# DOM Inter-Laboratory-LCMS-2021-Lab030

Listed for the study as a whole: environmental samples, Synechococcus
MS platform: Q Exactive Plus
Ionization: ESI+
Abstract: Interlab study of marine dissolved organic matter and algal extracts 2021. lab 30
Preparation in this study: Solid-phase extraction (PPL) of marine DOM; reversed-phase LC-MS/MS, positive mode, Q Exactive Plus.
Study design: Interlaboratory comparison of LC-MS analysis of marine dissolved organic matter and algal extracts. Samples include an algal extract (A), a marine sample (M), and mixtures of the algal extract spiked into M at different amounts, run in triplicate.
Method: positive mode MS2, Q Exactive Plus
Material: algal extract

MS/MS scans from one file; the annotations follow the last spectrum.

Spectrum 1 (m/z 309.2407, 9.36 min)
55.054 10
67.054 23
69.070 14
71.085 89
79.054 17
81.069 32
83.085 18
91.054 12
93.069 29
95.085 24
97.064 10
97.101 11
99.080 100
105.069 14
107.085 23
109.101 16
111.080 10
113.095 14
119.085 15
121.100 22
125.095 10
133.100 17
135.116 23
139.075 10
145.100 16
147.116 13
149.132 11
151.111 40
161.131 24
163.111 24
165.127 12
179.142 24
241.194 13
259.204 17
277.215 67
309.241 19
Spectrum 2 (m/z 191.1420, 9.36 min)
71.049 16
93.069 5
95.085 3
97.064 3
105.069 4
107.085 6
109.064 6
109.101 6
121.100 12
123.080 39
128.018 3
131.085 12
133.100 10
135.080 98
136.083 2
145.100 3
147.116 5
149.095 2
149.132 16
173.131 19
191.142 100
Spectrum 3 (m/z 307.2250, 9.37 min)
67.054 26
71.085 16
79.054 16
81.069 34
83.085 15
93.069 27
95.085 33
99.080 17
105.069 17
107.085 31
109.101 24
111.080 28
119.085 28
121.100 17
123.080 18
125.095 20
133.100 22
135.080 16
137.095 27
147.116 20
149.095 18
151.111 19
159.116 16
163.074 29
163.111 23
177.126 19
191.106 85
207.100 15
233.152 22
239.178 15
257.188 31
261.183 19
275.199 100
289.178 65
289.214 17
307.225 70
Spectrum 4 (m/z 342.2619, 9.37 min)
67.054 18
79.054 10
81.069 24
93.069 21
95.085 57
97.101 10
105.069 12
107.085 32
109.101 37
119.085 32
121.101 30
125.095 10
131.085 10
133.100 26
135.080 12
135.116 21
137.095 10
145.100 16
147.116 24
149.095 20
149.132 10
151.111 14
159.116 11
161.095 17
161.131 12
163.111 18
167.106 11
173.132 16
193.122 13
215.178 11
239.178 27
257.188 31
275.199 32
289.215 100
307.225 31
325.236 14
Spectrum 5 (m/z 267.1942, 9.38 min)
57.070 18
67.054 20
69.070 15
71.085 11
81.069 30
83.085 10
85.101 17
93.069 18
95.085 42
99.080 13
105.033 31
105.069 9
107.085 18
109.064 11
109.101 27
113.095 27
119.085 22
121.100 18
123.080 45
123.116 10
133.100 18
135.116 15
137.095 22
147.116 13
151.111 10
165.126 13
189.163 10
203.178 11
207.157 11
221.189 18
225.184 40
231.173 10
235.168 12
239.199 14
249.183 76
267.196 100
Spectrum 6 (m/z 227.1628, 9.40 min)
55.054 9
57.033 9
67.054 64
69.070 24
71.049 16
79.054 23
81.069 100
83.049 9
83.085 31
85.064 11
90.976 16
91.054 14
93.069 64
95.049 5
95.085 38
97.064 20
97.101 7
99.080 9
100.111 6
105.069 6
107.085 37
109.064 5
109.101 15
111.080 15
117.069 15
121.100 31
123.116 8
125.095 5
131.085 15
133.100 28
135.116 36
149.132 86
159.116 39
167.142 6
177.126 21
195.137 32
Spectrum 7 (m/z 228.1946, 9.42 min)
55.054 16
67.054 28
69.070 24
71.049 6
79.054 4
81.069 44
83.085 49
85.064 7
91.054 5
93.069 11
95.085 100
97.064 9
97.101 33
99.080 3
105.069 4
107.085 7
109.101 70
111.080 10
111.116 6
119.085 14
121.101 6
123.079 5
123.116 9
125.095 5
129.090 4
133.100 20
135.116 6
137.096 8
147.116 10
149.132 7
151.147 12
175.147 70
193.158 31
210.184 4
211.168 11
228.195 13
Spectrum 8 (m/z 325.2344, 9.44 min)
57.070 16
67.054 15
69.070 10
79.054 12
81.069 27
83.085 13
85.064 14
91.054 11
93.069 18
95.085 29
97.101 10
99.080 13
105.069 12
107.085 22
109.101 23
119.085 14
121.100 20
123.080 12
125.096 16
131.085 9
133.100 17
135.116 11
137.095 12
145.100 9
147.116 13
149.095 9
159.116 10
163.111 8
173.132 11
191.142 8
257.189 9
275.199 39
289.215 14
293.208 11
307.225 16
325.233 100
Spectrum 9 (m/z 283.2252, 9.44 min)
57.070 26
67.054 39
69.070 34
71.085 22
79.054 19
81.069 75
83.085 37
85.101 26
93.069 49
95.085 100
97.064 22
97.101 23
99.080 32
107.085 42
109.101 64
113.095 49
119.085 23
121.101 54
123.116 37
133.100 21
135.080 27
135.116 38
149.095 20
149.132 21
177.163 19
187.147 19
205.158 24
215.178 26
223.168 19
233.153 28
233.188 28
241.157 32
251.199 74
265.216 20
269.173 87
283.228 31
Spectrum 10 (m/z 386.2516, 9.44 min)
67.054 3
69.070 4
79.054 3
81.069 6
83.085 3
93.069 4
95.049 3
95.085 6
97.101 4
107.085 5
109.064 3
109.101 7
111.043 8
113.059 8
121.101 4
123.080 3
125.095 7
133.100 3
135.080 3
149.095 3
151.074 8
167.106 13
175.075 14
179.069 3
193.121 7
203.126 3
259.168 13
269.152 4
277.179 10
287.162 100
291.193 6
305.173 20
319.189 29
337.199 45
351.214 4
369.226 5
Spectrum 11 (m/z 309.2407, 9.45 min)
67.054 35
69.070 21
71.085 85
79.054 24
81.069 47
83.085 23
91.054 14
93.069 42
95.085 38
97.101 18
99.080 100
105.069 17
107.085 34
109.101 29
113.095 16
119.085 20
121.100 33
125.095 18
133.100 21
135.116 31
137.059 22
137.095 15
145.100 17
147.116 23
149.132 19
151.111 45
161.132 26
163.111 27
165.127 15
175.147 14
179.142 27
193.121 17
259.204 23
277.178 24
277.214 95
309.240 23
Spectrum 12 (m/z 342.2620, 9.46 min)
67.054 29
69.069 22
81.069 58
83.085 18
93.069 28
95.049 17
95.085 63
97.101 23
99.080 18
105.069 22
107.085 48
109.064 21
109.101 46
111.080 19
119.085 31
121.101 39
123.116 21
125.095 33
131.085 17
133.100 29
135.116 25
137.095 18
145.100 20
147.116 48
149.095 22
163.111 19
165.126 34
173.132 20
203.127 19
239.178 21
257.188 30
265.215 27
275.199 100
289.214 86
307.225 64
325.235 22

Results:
1 (309.2407): Composition C19H33O3+; not identified further. Class: Fatty Acyls.
Assigned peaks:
- m/z 309.241 C19H33O3+ (precursor)
- m/z 277.215 C18H29O2+ loss of CH4O
- m/z 259.204 C18H27O+ loss of CH6O2
- m/z 241.194 C18H25+ loss of CH8O3
- m/z 179.142 C12H19O+
- m/z 165.127 C11H17O+
- m/z 163.111 C11H15O+
- m/z 161.131 C12H17+
- m/z 151.111 C10H15O+
- m/z 149.132 C11H17+
- m/z 147.116 C11H15+
- m/z 145.100 C11H13+
- m/z 139.075 C8H11O2+
- m/z 135.116 C10H15+
- m/z 133.100 C10H13+
- m/z 125.095 C8H13O+
- m/z 121.100 C9H13+
- m/z 119.085 C9H11+
- m/z 113.095 C7H13O+
- m/z 111.080 C7H11O+
- m/z 109.101 C8H13+
- m/z 107.085 C8H11+
- m/z 105.069 C8H9+
- m/z 99.080 C6H11O+
- m/z 97.101 C7H13+
- m/z 97.064 C6H9O+
- m/z 95.085 C7H11+
- m/z 93.069 C7H9+
- m/z 91.054 C7H7+
- m/z 83.085 C6H11+
- m/z 81.069 C6H9+
- m/z 79.054 C6H7+
- m/z 71.085 C5H11+
- m/z 69.070 C5H9+
- m/z 67.054 C5H7+
- m/z 55.054 C4H7+
2 (191.1420): Composition C13H19O+; not identified further. (p = 1.00).
Chance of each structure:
- 4-(2,6,6-trimethylcyclohex-2-en-1-ylidene)but-3-en-2-one, CC(=O)C=C=C1C(C)=CCCC1(C)C as [M+H]+ 0.13
- hydroxy-beta-ionone, CC(=O)C=CC1=C(C)CC(O)CC1(C)C as [M+H-H2O]+ 0.06
- not listed 0.81
Assigned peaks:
- m/z 191.142 C13H19O+ (precursor)
- m/z 173.131 C13H17+ loss of H2O
- m/z 149.132 C11H17+ loss of C2H2O
- m/z 147.116 C11H15+ loss of C2H4O
- m/z 135.080 C9H11O+ loss of C4H8
- m/z 133.100 C10H13+ loss of C3H6O
- m/z 131.085 C10H11+ loss of C3H8O
- m/z 123.080 C8H11O+ loss of C5H8
- m/z 121.100 C9H13+ loss of C4H6O
- m/z 109.101 C8H13+ loss of C5H6O
- m/z 109.064 C7H9O+ loss of C6H10
- m/z 107.085 C8H11+ loss of C5H8O
- m/z 93.069 C7H9+ loss of C6H10O
- m/z 71.049 C4H7O+
3 (307.2250): Composition C19H31O3+; not identified further.
Assigned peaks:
- m/z 307.225 C19H31O3+ (precursor)
- m/z 289.214 C19H29O2+ loss of H2O
- m/z 275.199 C18H27O2+ loss of CH4O
- m/z 261.183 C17H25O2+ loss of C2H6O
- m/z 257.188 C18H25O+ loss of CH6O2
- m/z 239.178 C18H23+ loss of CH8O3
- m/z 233.152 C15H21O2+ loss of C4H10O
- m/z 207.100 C12H15O3+
- m/z 191.106 C12H15O2+
- m/z 177.126 C12H17O+
- m/z 163.111 C11H15O+
- m/z 163.074 C10H11O2+
- m/z 159.116 C12H15+
- m/z 151.111 C10H15O+
- m/z 149.095 C10H13O+
- m/z 147.116 C11H15+
- m/z 137.095 C9H13O+
- m/z 135.080 C9H11O+
- m/z 133.100 C10H13+
- m/z 125.095 C8H13O+
- m/z 123.080 C8H11O+
- m/z 121.100 C9H13+
- m/z 119.085 C9H11+
- m/z 111.080 C7H11O+
- m/z 109.101 C8H13+
- m/z 107.085 C8H11+
- m/z 105.069 C8H9+
- m/z 99.080 C6H11O+
- m/z 95.085 C7H11+
- m/z 93.069 C7H9+
- m/z 83.085 C6H11+
- m/z 81.069 C6H9+
- m/z 79.054 C6H7+
- m/z 71.085 C5H11+
- m/z 67.054 C5H7+
4 (342.2619): C19H36NO4+; most likely C19H32O4 as [M+NH4]+. No structure assigned. (p = 0.99).
Assigned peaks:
- m/z 325.236 C19H33O4+ loss of NH3
- m/z 307.225 C19H31O3+ loss of H2O + NH3
- m/z 289.215 C19H29O2+ loss of 2 H2O + NH3
- m/z 275.199 C18H27O2+ loss of CH9NO2
- m/z 257.188 C18H25O+ loss of CH11NO3
- m/z 239.178 C18H23+
- m/z 215.178 C16H23+
- m/z 173.132 C13H17+
- m/z 167.106 C10H15O2+
- m/z 163.111 C11H15O+
- m/z 161.131 C12H17+
- m/z 161.095 C11H13O+
- m/z 159.116 C12H15+
- m/z 151.111 C10H15O+
- m/z 149.132 C11H17+
- m/z 149.095 C10H13O+
- m/z 147.116 C11H15+
- m/z 145.100 C11H13+
- m/z 137.095 C9H13O+
- m/z 135.116 C10H15+
- m/z 135.080 C9H11O+
- m/z 133.100 C10H13+
- m/z 131.085 C10H11+
- m/z 125.095 C8H13O+
- m/z 121.101 C9H13+
- m/z 119.085 C9H11+
- m/z 109.101 C8H13+
- m/z 107.085 C8H11+
- m/z 105.069 C8H9+
- m/z 97.101 C7H13+
- m/z 95.085 C7H11+
- m/z 93.069 C7H9+
- m/z 81.069 C6H9+
- m/z 79.054 C6H7+
- m/z 67.054 C5H7+
5 (267.1942): No annotation.
6 (227.1628): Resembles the [M+H-H2O]+ spectrum of Dodecanedioic acid (O=C(O)CCCCCCCCCCC(=O)O, m/z 213.1485); the precursor differs by +CH2. That gives C13H23O3+. Treat the relationship as a lead only.
Assigned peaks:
- m/z 167.142 C11H19O+ loss of C2H4O2
- m/z 159.116 C12H15+ loss of CH8O3
- m/z 149.132 C11H17+ loss of C2H6O3
- m/z 135.116 C10H15+ loss of C3H8O3
- m/z 133.100 C10H13+ loss of C3H10O3
- m/z 131.085 C10H11+ loss of C3H12O3
- m/z 125.095 C8H13O+
- m/z 123.116 C9H15+
- m/z 121.100 C9H13+
- m/z 117.069 C9H9+
- m/z 111.080 C7H11O+
- m/z 109.101 C8H13+
- m/z 107.085 C8H11+
- m/z 105.069 C8H9+
- m/z 99.080 C6H11O+
- m/z 97.101 C7H13+
- m/z 97.064 C6H9O+
- m/z 95.085 C7H11+
- m/z 93.069 C7H9+
- m/z 91.054 C7H7+
- m/z 85.064 C5H9O+
- m/z 83.085 C6H11+
- m/z 83.049 C5H7O+
- m/z 81.069 C6H9+
- m/z 79.054 C6H7+
- m/z 71.049 C4H7O+
- m/z 69.070 C5H9+
- m/z 67.054 C5H7+
- m/z 57.033 C3H5O+
- m/z 55.054 C4H7+
7 (228.1946): Composition C13H26NO2+; not identified further. Class: Fatty Acyls.
Assigned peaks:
- m/z 228.195 C13H26NO2+ (precursor)
- m/z 211.168 C13H23O2+ loss of NH3
- m/z 193.158 C13H21O+ loss of H2O + NH3
- m/z 175.147 C13H19+ loss of 2 H2O + NH3
- m/z 151.147 C11H19+ loss of C2H7NO2
- m/z 149.132 C11H17+ loss of C2H9NO2
- m/z 147.116 C11H15+ loss of C2H11NO2
- m/z 135.116 C10H15+ loss of C3H11NO2
- m/z 133.100 C10H13+ loss of C3H13NO2
- m/z 129.090 C7H13O2+ loss of C6H13N
- m/z 125.095 C8H13O+
- m/z 123.116 C9H15+
- m/z 123.079 C8H11O+
- m/z 121.101 C9H13+
- m/z 119.085 C9H11+
- m/z 111.116 C8H15+
- m/z 111.080 C7H11O+
- m/z 109.101 C8H13+
- m/z 107.085 C8H11+
- m/z 105.069 C8H9+
- m/z 97.101 C7H13+
- m/z 97.064 C6H9O+
- m/z 95.085 C7H11+
- m/z 93.069 C7H9+
- m/z 91.054 C7H7+
- m/z 85.064 C5H9O+
- m/z 83.085 C6H11+
- m/z 81.069 C6H9+
- m/z 79.054 C6H7+
- m/z 71.049 C4H7O+
- m/z 69.070 C5H9+
- m/z 67.054 C5H7+
- m/z 55.054 C4H7+
8 (325.2344): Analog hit: FA 18:2;O3 | [M+H-H2O]+ | delta +14.0157 | +CH2. Ion formula C19H33O4+. The scaffold is a hypothesis. May be an in-source fragment of 12.
Assigned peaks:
- m/z 325.233 C19H33O4+ (precursor)
- m/z 307.225 C19H31O3+ loss of H2O
- m/z 289.215 C19H29O2+ loss of 2 H2O
- m/z 275.199 C18H27O2+ loss of CH6O2
- m/z 257.189 C18H25O+ loss of CH8O3
- m/z 191.142 C13H19O+
- m/z 173.132 C13H17+
- m/z 163.111 C11H15O+
- m/z 159.116 C12H15+
- m/z 149.095 C10H13O+
- m/z 147.116 C11H15+
- m/z 145.100 C11H13+
- m/z 137.095 C9H13O+
- m/z 135.116 C10H15+
- m/z 133.100 C10H13+
- m/z 131.085 C10H11+
- m/z 125.096 C8H13O+
- m/z 123.080 C8H11O+
- m/z 121.100 C9H13+
- m/z 119.085 C9H11+
- m/z 109.101 C8H13+
- m/z 107.085 C8H11+
- m/z 105.069 C8H9+
- m/z 97.101 C7H13+
- m/z 95.085 C7H11+
- m/z 93.069 C7H9+
- m/z 91.054 C7H7+
- m/z 83.085 C6H11+
- m/z 81.069 C6H9+
- m/z 79.054 C6H7+
- m/z 69.070 C5H9+
- m/z 67.054 C5H7+
9 (283.2252): Composition C17H31O3+; not identified further.
Assigned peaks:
- m/z 283.228 C17H31O3+ (precursor)
- m/z 251.199 C16H27O2+ loss of CH4O
- m/z 233.188 C16H25O+ loss of CH6O2
- m/z 223.168 C14H23O2+ loss of C3H8O
- m/z 215.178 C16H23+ loss of CH8O3
- m/z 205.158 C14H21O+ loss of C3H10O2
- m/z 187.147 C14H19+ loss of C3H12O3
- m/z 177.163 C13H21+
- m/z 149.132 C11H17+
- m/z 149.095 C10H13O+
- m/z 135.116 C10H15+
- m/z 135.080 C9H11O+
- m/z 133.100 C10H13+
- m/z 123.116 C9H15+
- m/z 121.101 C9H13+
- m/z 119.085 C9H11+
- m/z 113.095 C7H13O+
- m/z 109.101 C8H13+
- m/z 107.085 C8H11+
- m/z 99.080 C6H11O+
- m/z 97.101 C7H13+
- m/z 97.064 C6H9O+
- m/z 95.085 C7H11+
- m/z 93.069 C7H9+
- m/z 85.101 C6H13+
- m/z 83.085 C6H11+
- m/z 81.069 C6H9+
- m/z 79.054 C6H7+
- m/z 71.085 C5H11+
- m/z 69.070 C5H9+
- m/z 67.054 C5H7+
- m/z 57.070 C4H9+
10 (386.2516): C20H36NO6+; most likely C20H32O6 as [M+NH4]+. No structure assigned. (p = 0.99).
Assigned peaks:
- m/z 369.226 C20H33O6+ loss of NH3
- m/z 351.214 C20H31O5+ loss of H2O + NH3
- m/z 337.199 C19H29O5+ loss of CH7NO
- m/z 319.189 C19H27O4+ loss of CH9NO2
- m/z 305.173 C18H25O4+ loss of C2H11NO2
- m/z 291.193 C18H27O3+ loss of C2H9NO3
- m/z 287.162 C18H23O3+ loss of C2H13NO3
- m/z 277.179 C17H25O3+
- m/z 259.168 C17H23O2+
- m/z 193.121 C12H17O2+
- m/z 175.075 C11H11O2+
- m/z 167.106 C10H15O2+
- m/z 151.074 C9H11O2+
- m/z 125.095 C8H13O+
- m/z 121.101 C9H13+
- m/z 113.059 C6H9O2+
- m/z 111.043 C6H7O2+
- m/z 109.101 C8H13+
- m/z 107.085 C8H11+
- m/z 95.085 C7H11+
- m/z 81.069 C6H9+
- m/z 69.070 C5H9+
11 (309.2407): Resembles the [M+H]+ spectrum of FA 18:3;O (m/z 295.2268); the precursor differs by +CH2. That gives C19H32O3 ([M+H]+). Likely change: one more CH2 (methylated form or homolog). The scaffold is a hypothesis.
Assigned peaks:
- m/z 309.240 C19H33O3+ (precursor)
- m/z 277.214 C18H29O2+ loss of CH4O
- m/z 179.142 C12H19O+
- m/z 175.147 C13H19+
- m/z 165.127 C11H17O+
- m/z 163.111 C11H15O+
- m/z 161.132 C12H17+
- m/z 151.111 C10H15O+
- m/z 149.132 C11H17+
- m/z 147.116 C11H15+
- m/z 145.100 C11H13+
- m/z 137.095 C9H13O+
- m/z 135.116 C10H15+
- m/z 133.100 C10H13+
- m/z 125.095 C8H13O+
- m/z 121.100 C9H13+
- m/z 119.085 C9H11+
- m/z 113.095 C7H13O+
- m/z 109.101 C8H13+
- m/z 107.085 C8H11+
- m/z 105.069 C8H9+
- m/z 99.080 C6H11O+
- m/z 97.101 C7H13+
- m/z 95.085 C7H11+
- m/z 93.069 C7H9+
- m/z 91.054 C7H7+
- m/z 83.085 C6H11+
- m/z 81.069 C6H9+
- m/z 79.054 C6H7+
- m/z 71.085 C5H11+
- m/z 69.070 C5H9+
- m/z 67.054 C5H7+
12 (342.2620): C19H36NO4+; most likely C19H32O4 as [M+NH4]+. No structure assigned.
Assigned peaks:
- m/z 325.235 C19H33O4+ loss of NH3
- m/z 307.225 C19H31O3+ loss of H2O + NH3
- m/z 289.214 C19H29O2+ loss of 2 H2O + NH3
- m/z 275.199 C18H27O2+ loss of CH9NO2
- m/z 265.215 C17H29O2+ loss of C2H7NO2
- m/z 257.188 C18H25O+ loss of CH11NO3
- m/z 239.178 C18H23+
- m/z 203.127 C10H19O4+
- m/z 173.132 C13H17+
- m/z 165.126 C11H17O+
- m/z 163.111 C11H15O+
- m/z 149.095 C10H13O+
- m/z 147.116 C11H15+
- m/z 145.100 C11H13+
- m/z 137.095 C9H13O+
- m/z 135.116 C10H15+
- m/z 133.100 C10H13+
- m/z 131.085 C10H11+
- m/z 125.095 C8H13O+
- m/z 123.116 C9H15+
- m/z 121.101 C9H13+
- m/z 119.085 C9H11+
- m/z 111.080 C7H11O+
- m/z 109.101 C8H13+
- m/z 109.064 C7H9O+
- m/z 107.085 C8H11+
- m/z 105.069 C8H9+
- m/z 99.080 C6H11O+
- m/z 97.101 C7H13+
- m/z 95.085 C7H11+
- m/z 95.049 C6H7O+
- m/z 93.069 C7H9+
- m/z 83.085 C6H11+
- m/z 81.069 C6H9+
- m/z 69.069 C5H9+
- m/z 67.054 C5H7+
